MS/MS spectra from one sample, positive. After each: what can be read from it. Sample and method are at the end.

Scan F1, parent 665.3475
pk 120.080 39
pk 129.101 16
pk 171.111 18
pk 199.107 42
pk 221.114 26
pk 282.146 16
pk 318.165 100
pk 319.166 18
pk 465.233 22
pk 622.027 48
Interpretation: Likely formula C31H48N6O10 ([M+H]+, ion C31H49N6O10+). Class: Polypeptides. Retention time: 4.0 min.
Annotated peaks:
- 199.107 C9H15N2O3+
- 318.165 C13H24N3O6+

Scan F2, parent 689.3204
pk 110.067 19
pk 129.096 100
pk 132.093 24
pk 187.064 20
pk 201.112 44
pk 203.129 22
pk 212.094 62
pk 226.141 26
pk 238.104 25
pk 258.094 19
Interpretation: Unknown. Retention time: 4.9 min.

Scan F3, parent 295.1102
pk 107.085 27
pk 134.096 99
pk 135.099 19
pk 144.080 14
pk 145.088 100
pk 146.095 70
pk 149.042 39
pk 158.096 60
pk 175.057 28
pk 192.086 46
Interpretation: Likely formula C14H18N2O3S ([M+H]+, ion C14H19N2O3S+). Retention time: 5.2 min.
Annotated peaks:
- 107.085 C8H11+
- 134.096 C9H12N+
- 144.080 C10H10N+
- 146.095 C10H12N+
- 149.042 C9H9S+
- 158.096 C11H12N+
- 175.057 C11H11S+

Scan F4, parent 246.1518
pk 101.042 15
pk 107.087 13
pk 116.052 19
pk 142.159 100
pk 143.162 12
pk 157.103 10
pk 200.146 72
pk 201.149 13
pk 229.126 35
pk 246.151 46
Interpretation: Best ion formula, uncertain: C12H24NO2S+. Class: Carboxylic acids and derivatives. Retention time: 6.0 min.
Annotated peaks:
- 101.042 C5H9S+
- 116.052 C5H10NS+
- 142.159 C9H20N+
- 157.103 C9H17S+ (C3H7NO2 lost)
- 200.146 C11H22NS+ (CH2O2 lost)
- 229.126 C12H21O2S+ (NH3 lost)
- 246.151 C12H24NO2S+ precursor

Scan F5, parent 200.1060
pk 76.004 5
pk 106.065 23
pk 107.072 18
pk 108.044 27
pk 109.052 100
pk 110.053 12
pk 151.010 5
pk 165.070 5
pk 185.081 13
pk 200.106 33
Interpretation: Likely formula C13H13NO ([M+H]+, ion C13H14NO+). Class: Benzene and substituted derivatives. Retention time: 6.7 min.
Annotated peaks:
- 106.065 C7H8N+ (C6H6O lost)
- 108.044 C6H6NO+ (C7H8 lost)
- 165.070 C13H9+ (H2O + NH3 lost)
- 200.106 C13H14NO+ precursor

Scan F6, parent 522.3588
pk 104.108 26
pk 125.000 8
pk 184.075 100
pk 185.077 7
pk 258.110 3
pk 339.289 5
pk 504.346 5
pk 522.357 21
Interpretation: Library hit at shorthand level: LPC 18:1 | C26H52NO7P | [M+H]+. Class: lysophosphatidylcholine. Retention time: 8.9 min.
Annotated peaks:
- 104.108 C5H14NO+
- 125.000 C2H6O4P+
- 184.075 C12H10NO+
- 339.289 C21H39O3+
- 504.346 C26H51NO6P+ (H2O lost)
- 522.357 C26H53NO7P+ precursor

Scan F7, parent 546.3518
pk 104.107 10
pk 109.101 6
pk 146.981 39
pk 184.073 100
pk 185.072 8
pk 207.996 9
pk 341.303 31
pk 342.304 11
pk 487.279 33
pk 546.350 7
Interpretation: Composition C26H54NNaO7P+; not identified further. Class: Glycerophospholipids. Retention time: 9.3 min.
Annotated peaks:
- 104.107 C5H14NO+
- 109.101 C8H13+
- 146.981 C2H5NaO4P+
- 341.303 C21H41O3+
- 487.279 C23H45NaO7P+ (C3H9N lost)
- 546.350 C26H54NNaO7P+ precursor

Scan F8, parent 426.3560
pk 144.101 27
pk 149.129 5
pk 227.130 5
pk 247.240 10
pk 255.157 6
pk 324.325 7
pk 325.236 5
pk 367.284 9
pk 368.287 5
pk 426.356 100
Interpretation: Composition C25H48NO4+; not identified further. Class: Fatty Acyls. Retention time: 9.4 min.
Annotated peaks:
- 144.101 C7H14NO2+
- 247.240 C18H31+
- 255.157 C14H23O4+
- 324.325 C21H42NO+
- 325.236 C19H33O4+
- 367.284 C22H39O4+ (C3H9N lost)
- 426.356 C25H48NO4+ precursor

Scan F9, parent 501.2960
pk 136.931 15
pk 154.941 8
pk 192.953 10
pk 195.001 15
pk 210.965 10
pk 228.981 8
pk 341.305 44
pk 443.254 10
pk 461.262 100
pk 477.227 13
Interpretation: Composition C24H47NaO7P+; not identified further. Another ion of the same compound would help confirm this. Retention time: 9.4 min.
Annotated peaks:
- 195.001 C3H9NaO6P+
- 341.305 C21H41O3+

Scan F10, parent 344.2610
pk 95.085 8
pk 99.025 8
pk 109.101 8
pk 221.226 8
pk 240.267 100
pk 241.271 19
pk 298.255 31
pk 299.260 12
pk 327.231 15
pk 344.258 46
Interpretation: Likely formula C19H37NO2S ([M+H]+, ion C19H38NO2S+). Class: Carboxylic acids and derivatives. Retention time: 9.6 min.
Candidates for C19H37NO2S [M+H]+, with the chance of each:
- CCCCCCCCCCCCCCCC1NC(C(=O)O)CS1 (in silico): 21%
- other: 79%
Annotated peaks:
- 95.085 C7H11+
- 99.025 C5H7S+
- 109.101 C8H13+
- 221.226 C16H29+
- 240.267 C16H34N+
- 298.255 C18H36NS+ (CH2O2 lost)
- 327.231 C19H35O2S+ (NH3 lost)
- 344.258 C19H38NO2S+ precursor

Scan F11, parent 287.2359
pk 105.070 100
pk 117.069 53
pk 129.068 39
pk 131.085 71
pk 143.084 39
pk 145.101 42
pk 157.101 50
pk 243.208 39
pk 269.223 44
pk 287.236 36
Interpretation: Composition C20H31O+; not identified further. Retention time: 10.9 min.
Annotated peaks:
- 105.070 C8H9+
- 117.069 C9H9+
- 129.068 C10H9+
- 131.085 C10H11+
- 143.084 C11H11+
- 145.101 C11H13+
- 157.101 C12H13+
- 243.208 C18H27+ (C2H4O lost)
- 269.223 C20H29+ (H2O lost)
- 287.236 C20H31O+ precursor

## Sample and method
Organism: Homo sapiens
Mass spectrometer: maXis
Method: aqueous extract, maXis
Material: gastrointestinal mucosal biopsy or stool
Title: Human dataset
Tags: Human, Gastrointestinal tract
